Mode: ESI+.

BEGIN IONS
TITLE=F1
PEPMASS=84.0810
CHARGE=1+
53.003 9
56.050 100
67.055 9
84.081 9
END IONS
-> The ion is C5H10N+. Elutes at 614 s. CE 30.
Fragment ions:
84.081: precursor
67.055: C5H7+
56.050: C3H6N+
Possible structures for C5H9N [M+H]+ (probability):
0.31 Pentanenitrile, CCCCC#N
0.04 2-methyl-3-methylideneazetidine, C=C1CNC1C
0.65 other

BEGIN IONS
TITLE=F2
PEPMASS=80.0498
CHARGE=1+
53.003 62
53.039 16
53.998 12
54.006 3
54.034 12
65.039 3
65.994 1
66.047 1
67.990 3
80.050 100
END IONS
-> No confident match or formula. Elutes at 611 s. CE 30.

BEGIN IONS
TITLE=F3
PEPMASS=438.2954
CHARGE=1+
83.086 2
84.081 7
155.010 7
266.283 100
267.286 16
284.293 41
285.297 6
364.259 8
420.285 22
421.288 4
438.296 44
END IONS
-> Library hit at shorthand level: LPE O-16:1 | C21H44NO6P | [M+H]+. Elutes at 609 s. CE 30.
Fragment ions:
438.296: precursor
420.285: C21H43NO5P+
364.259: C18H39NO4P+
284.293: C18H38NO+
266.283: C18H36N+
155.010: C3H8O5P+
84.081: C5H10N+
83.086: C6H11+

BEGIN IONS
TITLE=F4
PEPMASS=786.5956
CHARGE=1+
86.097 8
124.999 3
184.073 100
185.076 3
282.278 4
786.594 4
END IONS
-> Fragments are those of a phosphatidylcholine. Mass fits PC 36:2, C44H84NO8P, as [M+H]+. Sum composition; the individual chains are not resolved. Elutes at 610 s. CE 30.
Fragment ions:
786.594: precursor
282.278: C18H36NO+
184.073: C5H15NO4P+
86.097: C5H12N+

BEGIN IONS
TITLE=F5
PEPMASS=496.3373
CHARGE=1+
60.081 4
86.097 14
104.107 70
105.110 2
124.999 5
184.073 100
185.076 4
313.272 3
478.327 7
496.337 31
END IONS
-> LPC 16:0, C24H50NO7P, [M+H]+; lysophosphatidylcholine by its class-specific fragments. Elutes at 611 s. CE 30.
Fragment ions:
496.337: precursor
478.327: C24H49NO6P+
184.073: C5H15NO4P+
124.999: C2H6O4P+
104.107: C5H14NO+
86.097: C5H12N+
60.081: C3H10N+

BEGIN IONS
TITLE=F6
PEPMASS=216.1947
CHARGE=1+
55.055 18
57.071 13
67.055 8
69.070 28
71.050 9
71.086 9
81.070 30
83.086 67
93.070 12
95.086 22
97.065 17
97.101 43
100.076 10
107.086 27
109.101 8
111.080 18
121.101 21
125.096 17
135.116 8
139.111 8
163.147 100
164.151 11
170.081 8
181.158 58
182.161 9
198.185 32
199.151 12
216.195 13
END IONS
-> The ion is C12H26NO2+. Class: Fatty Acyls. Elutes at 612 s. CE 30.
Fragment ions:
216.195: precursor
198.185: C12H24NO+
181.158: C12H21O+
163.147: C12H19+
139.111: C9H15O+
135.116: C10H15+
121.101: C9H13+
111.080: C7H11O+
109.101: C8H13+
107.086: C8H11+
100.076: C5H10NO+
97.101: C7H13+
97.065: C6H9O+
95.086: C7H11+
93.070: C7H9+
83.086: C6H11+
81.070: C6H9+
71.086: C5H11+
71.050: C4H7O+
69.070: C5H9+
67.055: C5H7+
57.071: C4H9+
55.055: C4H7+

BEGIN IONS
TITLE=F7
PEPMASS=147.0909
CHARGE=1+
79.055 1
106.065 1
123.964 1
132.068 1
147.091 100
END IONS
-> The ion is C9H11N2+. Elutes at 613 s. CE 30.
Fragment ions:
147.091: precursor
132.068: C8H8N2+•
106.065: C7H8N+
79.055: C6H7+

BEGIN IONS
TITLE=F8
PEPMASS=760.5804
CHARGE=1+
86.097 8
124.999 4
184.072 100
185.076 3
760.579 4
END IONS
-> Lipid: PC 34:1 (C42H82NO8P, [M+H]+). Elutes at 612 s. CE 30.
Fragment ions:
760.579: precursor
184.072: C5H15NO4P+
86.097: C5H12N+

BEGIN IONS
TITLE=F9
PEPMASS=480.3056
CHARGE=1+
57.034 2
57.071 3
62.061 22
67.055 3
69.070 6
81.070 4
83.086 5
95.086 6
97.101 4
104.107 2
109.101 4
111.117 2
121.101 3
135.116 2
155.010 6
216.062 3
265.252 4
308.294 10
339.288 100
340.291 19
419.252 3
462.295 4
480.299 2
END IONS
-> Fragments are those of a lysophosphatidylethanolamine. Mass fits LPE 18:1, C23H46NO7P, as [M+H]+. Elutes at 613 s. CE 30.
Fragment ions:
339.288: C21H39O3+
308.294: C20H38NO+
155.010: C3H8O5P+
97.101: C7H13+
95.086: C7H11+
83.086: C6H11+
81.070: C6H9+
69.070: C5H9+
62.061: C2H8NO+

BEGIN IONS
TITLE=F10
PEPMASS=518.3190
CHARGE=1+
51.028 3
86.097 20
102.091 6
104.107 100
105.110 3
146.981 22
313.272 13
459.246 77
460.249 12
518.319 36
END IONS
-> C24H50NO7P, seen as [M+Na]+: LPC 16:0. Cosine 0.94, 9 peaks. Elutes at 611 s. CE 30.
Fragment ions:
518.319: precursor
459.246: C21H41NaO7P+
313.272: C19H37O3+
146.981: C2H5NaO4P+
104.107: C5H14NO+
86.097: C5H12N+

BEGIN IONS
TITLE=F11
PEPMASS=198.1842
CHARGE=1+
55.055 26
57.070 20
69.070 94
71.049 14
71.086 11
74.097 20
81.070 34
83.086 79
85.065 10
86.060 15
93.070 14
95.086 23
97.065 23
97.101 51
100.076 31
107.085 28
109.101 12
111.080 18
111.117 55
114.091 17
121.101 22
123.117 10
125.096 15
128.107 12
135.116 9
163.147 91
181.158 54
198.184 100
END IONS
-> The ion is C12H24NO+. Elutes at 609 s. CE 30.
Fragment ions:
198.184: precursor
181.158: C12H21O+
163.147: C12H19+
135.116: C10H15+
128.107: C7H14NO+
125.096: C8H13O+
123.117: C9H15+
121.101: C9H13+
114.091: C6H12NO+
111.117: C8H15+
111.080: C7H11O+
109.101: C8H13+
107.085: C8H11+
100.076: C5H10NO+
97.101: C7H13+
97.065: C6H9O+
95.086: C7H11+
93.070: C7H9+
86.060: C4H8NO+
85.065: C5H9O+
83.086: C6H11+
81.070: C6H9+
74.097: C4H12N+
71.086: C5H11+
71.049: C4H7O+
69.070: C5H9+
57.070: C4H9+
55.055: C4H7+

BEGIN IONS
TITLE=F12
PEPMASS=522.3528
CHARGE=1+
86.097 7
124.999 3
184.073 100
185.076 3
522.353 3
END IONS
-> The ion is C26H53NO7P+. Class: Glycerophospholipids. Elutes at 610 s. CE 30.
Fragment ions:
522.353: precursor
184.073: C5H15NO4P+
86.097: C5H12N+

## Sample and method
Sample origin: Homo sapiens
Genotype: SIRT3 knockdown (shSIRT3)
Treatment: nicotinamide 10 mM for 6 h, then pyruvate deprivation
Strain: RKO
Time: 72 h pyruvate deprivation
Material: colorectal cancer cells
Method: positive mode, HSS T3 reversed phase
Data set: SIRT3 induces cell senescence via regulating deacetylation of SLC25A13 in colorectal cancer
